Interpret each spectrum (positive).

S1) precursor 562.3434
(87.0445 1000) C4H7O2+ / (89.0601 264) C4H9O2+ / (133.0859 181) / (177.1120 53) C8H17O4+ / (88.0478 50)
Which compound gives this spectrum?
Likely formula C24H48O13 ([M+NH4]+, ion C24H52NO13+). Class: Organooxygen compounds. Confidence 0.99. It comes off at 2.7 min.
Ranked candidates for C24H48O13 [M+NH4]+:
  CC(=O)OCCOCCOCCOCCOCCOCCOCCOCCOCCOCCOCCO (in silico) 22%
  none of these 78%

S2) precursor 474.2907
(87.0445 1000) C4H7O2+ / (89.0601 197) C4H9O2+ / (133.0858 138) / (88.0478 49)
What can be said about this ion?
Likely formula C20H40O11 ([M+NH4]+, ion C20H44NO11+). Class: Organooxygen compounds. Confidence 1.00. It comes off at 2.6 min.
Ranked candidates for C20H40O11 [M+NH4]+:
  CC(=O)OCCOCCOCCOCCOCCOCCOCCOCCOCCO (in silico) 23%
  none of these 77%

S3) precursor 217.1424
(217.1431 1000) precursor / (97.1015 857) C7H13+ / (125.0961 560) / (107.0857 336) C8H11+ / (79.0547 298) C6H7+ / (83.0860 298) C6H11+ / (189.0907 214) / (81.0704 165) C6H9+ / (201.0907 102) / (159.0802 92) / (174.0674 79) / (143.1066 79) C8H15O2+ / (98.1047 75) / (131.0854 72) C10H11+ / (126.0994 64) / (83.0496 60) C5H7O+ / (101.0600 39) C5H9O2+ / (157.1013 38) / (175.0751 36) / (111.0442 35) C6H7O2+ / (155.1261 35)
Which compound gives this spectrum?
Likely formula C11H20O4 ([M+H]+, ion C11H21O4+). Confidence 0.80. It comes off at 2.3 min.

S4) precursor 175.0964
(83.0860 1000) C6H11+ / (111.0807 477) C7H11O+ / (175.0965 398) precursor / (157.0858 134) C8H13O3+ / (129.0910 101) C7H13O2+ / (84.0893 83) / (139.0752 53) C8H11O2+ / (112.0839 46)
Annotation?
[M+H]+ of Suberic acid (C8H14O4); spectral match. O=C(O)CCCCCCC(=O)O Lipid shorthand: FA 8:1;O2. Belongs to Lipids and lipid-like molecules > Fatty Acyls. It comes off at 2.4 min.

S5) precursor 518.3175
(87.0445 1000) C4H7O2+ / (89.0601 226) C4H9O2+ / (133.0858 163) / (88.0478 51) / (177.1119 44) C8H17O4+
Which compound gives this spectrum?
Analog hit: undecaethylene glycol | OCCOCCOCCOCCOCCOCCOCCOCCOCCOCCOCCO | [M+NH4]+ | delta -2.0157 | -H2. That gives C22H44O12 ([M+NH4]+). Suggests two fewer hydrogens (one more ring or double bond). The formula is firmer than the structure. It comes off at 2.7 min.

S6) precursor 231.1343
(170.1172 1000) C9H16NO2+ / (152.1067 186) C9H14NO+ / (124.1121 175) C8H14N+ / (153.0908 135) C9H13O2+ / (171.1206 119) / (125.0960 96) / (213.1234 92) C10H17N2O3+ / (107.0857 74) C8H11+ / (97.1014 68) C7H13+ / (189.1117 49) C9H17O4+ / (135.0802 43) C9H11O+
Identity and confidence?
Likely formula C10H18N2O4 ([M+H]+, ion C10H19N2O4+). Class: Fatty Acyls. Confidence 0.97. It comes off at 2.6 min.
Ranked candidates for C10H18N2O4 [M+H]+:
  NC(=O)NC(=O)CCCCCCCC(=O)O (in silico) 22%
  none of these 78%

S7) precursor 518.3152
(89.0602 1000) C4H9O2+ / (133.0859 748) / (103.0393 411) C4H7O3+ / (177.1120 234) C8H17O4+ / (87.0445 187) C4H7O2+ / (271.1172 142) C13H19O6+ / (473.2584 94) C20H41O12+ / (503.3047 93) / (131.0702 81) C6H11O3+ / (518.3142 73) precursor / (147.0649 69) C6H11O4+ / (287.0795 65) / (175.0963 46) C8H15O4+ / (305.0900 40)
Identity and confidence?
Likely formula C22H44O12 ([M+NH4]+, ion C22H48NO12+). Class: Carboxylic acids and derivatives. Confidence 0.91. It comes off at 2.3 min.
Ranked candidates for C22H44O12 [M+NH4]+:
  CCOC(=O)COCCOCCOCCOCCOCCOCCOCCOCCOCCO (in silico) 20%
  COC(=O)CCOCCOCCOCCOCCOCCOCCOCCOCCOCCO 3%
  none of these 77%

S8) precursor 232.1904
(114.1279 1000) C7H16N+ / (214.1434 640) / (160.1330 487) C8H18NO2+ / (196.1329 331) / (232.1903 202) precursor / (215.1466 94) / (115.1312 88) / (153.0908 65) / (161.1366 55) / (83.0860 54) C6H11+ / (173.0595 54) / (197.1362 47) / (95.0858 46) C7H11+ / (125.0961 41) / (114.0915 40) C6H12NO+
Annotation?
Likely formula C12H25NO3 ([M+H]+, ion C12H26NO3+). Class: Carboxylic acids and derivatives. Confidence 0.95. It comes off at 2.2 min.

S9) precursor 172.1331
(154.1224 1000) C9H16NO+ / (109.1013 395) C8H13+ / (172.1329 351) precursor / (155.1258 124) / (137.0959 114) C9H13O+ / (119.0856 98) C9H11+ / (95.0858 94) C7H11+ / (136.1119 63) C9H14N+ / (91.0546 61) C7H7+ / (93.0702 55) C7H9+ / (111.1169 46) C8H15+ / (110.1047 45)
Identity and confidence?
Composition C9H18NO2+; not identified further. Confidence 1.00. It comes off at 2.2 min.

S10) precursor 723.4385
(89.0602 1000) C4H9O2+ / (133.0859 592) / (87.0446 223) C4H7O2+ / (103.0393 161) C4H7O3+ / (177.1120 138) C8H17O4+ / (181.0494 132) C9H9O4+ / (131.0703 56) C6H11O3+
Annotation?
HO-PEG16-OH, OCCOCCOCCOCCOCCOCCOCCOCCOCCOCCOCCOCCOCCOCCOCCOCCO; C32H66O17, [M+H]+. No standard was run. Class: Organooxygen compounds. Confidence 0.93. It comes off at 2.7 min.
Ranked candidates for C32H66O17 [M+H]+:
  HO-PEG16-OH, OCCOCCOCCOCCOCCOCCOCCOCCOCCOCCOCCOCCOCCOCCOCCOCCO 93%
  none of these 7%

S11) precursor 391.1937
(391.1932 1000) precursor / (149.0231 107) C8H5O3+ / (219.1012 29) C13H15O3+ / (219.0600 24) / (349.1117 18) / (331.1719 15) C14H28NaO7+ / (331.1021 13) / (167.0336 12) C8H7O4+ / (150.0265 11) / (189.0905 8) C12H13O2+ / (355.1320 6) / (95.0860 6) C7H11+ / (220.1047 5)
Annotation?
Likely formula C16H32O9 ([M+Na]+, ion C16H32NaO9+). Another ion of the same compound would help confirm this. Confidence 0.93. It comes off at 2.3 min.

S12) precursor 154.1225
(154.1225 1000) precursor / (109.1014 302) C8H13+ / (93.0703 111) C7H9+ / (137.0960 111) C9H13O+ / (91.0546 110) C7H7+ / (95.0859 98) C7H11+ / (119.0856 90) C9H11+ / (109.0650 83) C7H9O+ / (95.0495 79) C6H7O+ / (136.1120 69) C9H14N+ / (81.0704 66) C6H9+ / (111.0806 63) C7H11O+ / (83.0860 41) C6H11+ / (113.9638 37) / (97.0651 35) C6H9O+ / (110.0966 35) C7H12N+ / (125.0961 33) / (107.0857 28) C8H11+ / (79.0548 28) C6H7+ / (111.0443 26) / (99.0444 24) / (110.1048 24)
Which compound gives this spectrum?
Composition C9H16NO+; not identified further. Confidence 0.99. May be an in-source fragment of S9. It comes off at 2.2 min.

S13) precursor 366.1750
(203.0911 1000) C9H15O5+ / (185.0806 711) C9H13O4+ / (331.1379 584) C15H23O8+ / (111.0442 482) C6H7O2+ / (129.0546 323) C6H9O3+ / (101.0600 264) C5H9O2+ / (332.1414 132) / (147.0650 126) C6H11O4+ / (204.0945 119) / (186.0840 87) / (83.0496 72) C5H7O+
What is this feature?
Likely formula C15H24O9 ([M+NH4]+, ion C15H28NO9+). Confidence 1.00. It comes off at 2.6 min.
Ranked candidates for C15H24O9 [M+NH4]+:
  O=C(O)CCCCC(=O)OCC(CO)OC(=O)CCCCC(=O)O 30%
  O=C(O)CCCCC(=O)OCC(O)COC(=O)CCCCC(=O)O (in silico) 10%
  none of these 60%

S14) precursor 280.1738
(227.1273 1000) C12H19O4+ / (245.1378 845) C12H21O5+ / (189.1119 646) C9H17O4+ / (125.0961 512) / (97.1015 306) C7H13+ / (171.1013 170) C9H15O3+ / (228.1308 170) / (246.1412 140) / (107.0857 114) C8H11+ / (83.0860 80) C6H11+ / (135.0803 79) C9H11O+ / (190.1151 68) / (153.0908 61) C9H13O2+ / (93.0702 56) C7H9+ / (126.0994 56) / (81.0704 50) C6H9+
What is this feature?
Likely formula C12H22O6 ([M+NH4]+, ion C12H26NO6+). Confidence 0.99. It comes off at 2.7 min.

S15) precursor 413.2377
(87.0446 1000) C4H7O2+ / (89.0602 222) C4H9O2+ / (133.0859 129) / (88.0479 47)
What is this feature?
Likely formula C18H36O10 ([M+H]+, ion C18H37O10+). Confidence 0.93. It comes off at 2.5 min.
Ranked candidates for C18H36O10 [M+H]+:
  CC(=O)OCCOCCOCCOCCOCCOCCOCCOCCO (in silico) 15%
  OCCOCCOCCOC=COCCOCCOCCOCCOCCO 8%
  COC(=O)CCOCCOCCOCCOCCOCCOCCOCCO 7%
  none of these 70%

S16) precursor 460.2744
(89.0602 1000) C4H9O2+ / (133.0859 753) / (177.1120 225) C8H17O4+ / (415.2531 164) C18H39O10+ / (205.1068 91) C9H17O5+ / (147.0470 91) / (443.2483 81) C19H39O11+ / (87.0445 79) C4H7O2+ / (134.0892 58) / (90.0634 54)
Best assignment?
Likely formula C19H38O11 ([M+NH4]+, ion C19H42NO11+). Class: Carboxylic acids and derivatives. Confidence 0.94. It comes off at 2.4 min.
Ranked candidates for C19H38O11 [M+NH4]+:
  O=COCCOCCOCCOCCOCCOCCOCCOCCOCCO (in silico) 18%
  O=C(O)CCOCCOCCOCCOCCOCCOCCOCCOCCO 12%
  none of these 70%

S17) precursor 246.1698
(228.1591 1000) C12H22NO3+ / (90.0918 780) C4H12NO+ / (156.1017 566) C8H14NO2+ / (246.1696 456) precursor / (100.0760 291) C5H10NO+ / (211.1325 290) C12H19O3+ / (139.0752 227) / (174.1122 207) C8H16NO3+ / (83.0860 200) C6H11+ / (175.0965 168) C8H15O4+ / (230.1537 167) / (111.0806 161) C7H11O+ / (229.1624 161) / (138.0912 128) / (193.1220 112) C12H17O2+ / (212.1269 109) / (110.0967 95) C7H12N+ / (118.0863 94) C5H12NO2+ / (86.0969 92) C5H12N+ / (210.1488 86) C12H20NO2+ / (95.0858 83) C7H11+ / (182.1173 76) C10H16NO2+
What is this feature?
Composition C12H24NO4+; not identified further. Confidence 1.00. It comes off at 2.4 min.

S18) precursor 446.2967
(103.0757 1000) C5H11O2+ / (89.0602 835) C4H9O2+ / (133.0859 592) / (147.1014 387) C7H15O3+ / (177.1120 186) C8H17O4+ / (429.2688 185) C19H41O10+ / (104.0790 63) / (87.0445 62) C4H7O2+ / (134.0891 54) / (430.2762 48) / (90.0635 47)
Annotation?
Likely formula C19H40O10 ([M+NH4]+, ion C19H44NO10+). Class: Organooxygen compounds. Confidence 0.99. It comes off at 2.4 min.
Ranked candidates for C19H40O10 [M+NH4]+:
  nonaethylene glycol monomethyl ether, COCCOCCOCCOCCOCCOCCOCCOCCOCCO 50%
  none of these 50%

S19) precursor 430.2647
(87.0445 1000) C4H7O2+ / (89.0601 172) C4H9O2+ / (133.0858 124) / (413.2375 50) C18H37O10+ / (88.0478 50)
Annotation?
Likely formula C18H36O10 ([M+NH4]+, ion C18H40NO10+). Confidence 1.00. It comes off at 2.5 min.
Ranked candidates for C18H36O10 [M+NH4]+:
  CC(=O)OCCOCCOCCOCCOCCOCCOCCOCCO (in silico) 19%
  OCCOCCOCCOC=COCCOCCOCCOCCOCCO 4%
  none of these 77%

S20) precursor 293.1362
(293.1353 1000) precursor / (163.0750 77) C10H11O2+ / (103.0756 74) C5H11O2+ / (277.1258 74) / (107.0857 64) C8H11+ / (125.0597 56) C7H9O2+ / (211.0752 55) / (123.0804 55) / (133.0648 54) C9H9O+ / (99.0443 53) C5H7O2+ / (109.0650 53) C7H9O+ / (135.0803 53) C9H11O+ / (253.0856 51) / (149.0958 50) C10H13O+ / (151.0751 48) C9H11O2+ / (95.0495 47) C6H7O+ / (125.0960 47) / (127.1117 47) C8H15O+ / (93.0702 44) C7H9+ / (105.0700 42) C8H9+ / (119.0856 41) C9H11+ / (237.0903 40)
Which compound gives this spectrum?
Composition C14H22NaO5+; not identified further. Another ion of the same compound would help confirm this. Confidence 0.93. It comes off at 2.6 min.

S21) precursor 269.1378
(141.0909 1000) C8H13O2+ / (123.0805 718) / (95.0859 523) C7H11+ / (129.0546 311) C6H9O3+ / (81.0704 271) C6H9+ / (173.0959 165) C12H13O+ / (99.0444 164) C5H7O2+ / (215.1064 134) C14H15O2+ / (233.1166 132) C14H17O3+ / (125.0597 126) C7H9O2+ / (105.0701 121) C8H9+ / (187.1115 118) C13H15O+ / (251.1271 117) C14H19O4+ / (142.0943 105) / (209.1168 104) C12H17O3+ / (121.0649 99) C8H9O+ / (191.1065 82) C12H15O2+ / (205.1221 82) C13H17O2+ / (269.1350 78) / (93.0703 76) C7H9+ / (99.0808 76) C6H11O+ / (101.0601 72) C5H9O2+
What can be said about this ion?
Composition C14H21O5+; not identified further. Confidence 1.00. It comes off at 2.5 min.

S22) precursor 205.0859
(145.0647 1000) C10H9O+ / (173.0596 886) C11H9O2+ / (117.0701 415) C9H9+ / (205.0858 263) precursor / (190.0622 214) C11H10O3+• / (149.0960 182) C10H13O+ / (161.0959 172) C11H13O+ / (174.0630 143) / (146.0680 124) / (115.0544 120) C9H7+ / (155.0602 120) / (147.0803 118) C10H11O+ / (145.1010 117) / (109.0651 98) C7H9O+ / (107.0858 93) C8H11+ / (119.0856 90) C9H11+ / (147.1167 79) / (159.1167 78) / (189.0907 77) / (105.0701 77) C8H9+ / (91.0546 71) C7H7+ / (161.0596 71) C10H9O2+
Which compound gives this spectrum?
Composition C12H13O3+; not identified further. Confidence 1.00. It comes off at 2.7 min.

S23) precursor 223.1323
(223.1360 1000) / (99.0444 904) C5H7O2+ / (207.1376 851) / (95.0495 698) C6H7O+ / (123.0805 658) / (119.0856 583) C9H11+ / (109.0650 581) C7H9O+ / (149.0960 576) C10H13O+ / (145.1010 572) C11H13+ / (161.0959 571) C11H13O+ / (179.1063 567) C11H15O2+ / (205.1251 554) / (137.0960 532) C9H13O+ / (95.0859 516) C7H11+ / (163.1115 494) C11H15O+ / (165.0908 481) C10H13O2+ / (107.0857 475) C8H11+ / (83.0496 463) C5H7O+ / (111.0806 437) / (93.0702 430) C7H9+ / (125.0961 419) / (121.1012 398) C9H13+
Identity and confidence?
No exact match. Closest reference: Dihydroartemisinin, CC1CCC2C(C)C(O)OC3OC4(C)CCC1C32OO4 ([M+H-2H2O]+ 249.1485), shifted by -26.0157 (-C2H2). That gives C13H19O3+. Treat the relationship as a lead only. It comes off at 2.5 min.

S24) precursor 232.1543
(214.1434 1000) C11H20NO3+ / (114.1279 972) C7H16N+ / (196.1329 549) C11H18NO2+ / (160.1330 461) C8H18NO2+ / (215.1468 155) / (115.1312 83) / (197.1362 79) / (170.1172 64) C9H16NO2+ / (97.1015 61) C7H13+ / (125.0961 61) / (173.0595 53) / (153.0908 50) C9H13O2+ / (161.1364 49) / (83.0860 48) C6H11+ / (124.1121 46) C8H14N+
Identity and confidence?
Composition C11H22NO4+; not identified further. Confidence 0.99. It comes off at 2.2 min.

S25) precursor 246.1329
(189.1117 1000) C9H17O4+ / (182.1173 958) C10H16NO2+ / (228.1226 604) C11H18NO4+ / (200.1278 603) C10H18NO3+ / (125.0961 493) / (209.1283 373) / (97.1015 342) C7H13+ / (169.0858 247) C9H13O3+ / (171.1013 212) C9H15O3+ / (227.1387 200) / (189.0912 160) / (76.0399 150) C2H6NO2+ / (86.0969 149) C5H12N+ / (183.1202 123) / (190.1150 122) / (107.0857 122) C8H11+ / (186.1487 121) / (229.1061 121) / (183.1012 113) C10H15O3+ / (210.1119 111) C11H16NO3+ / (165.0907 110) C10H13O2+ / (83.0860 103) C6H11+
Which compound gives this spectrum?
Composition C11H20NO5+; not identified further. Class: Carboxylic acids and derivatives. Confidence 1.00. It comes off at 2.3 min.

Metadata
Source given for the study: environmental samples
MS platform: Q Exactive
Preparation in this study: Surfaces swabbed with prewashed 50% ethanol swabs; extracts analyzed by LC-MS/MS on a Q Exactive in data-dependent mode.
Extract: 50% ethanol swab
Material: surface swab
Setting: roommates apartment
Project: MS Human Habitat Group 4
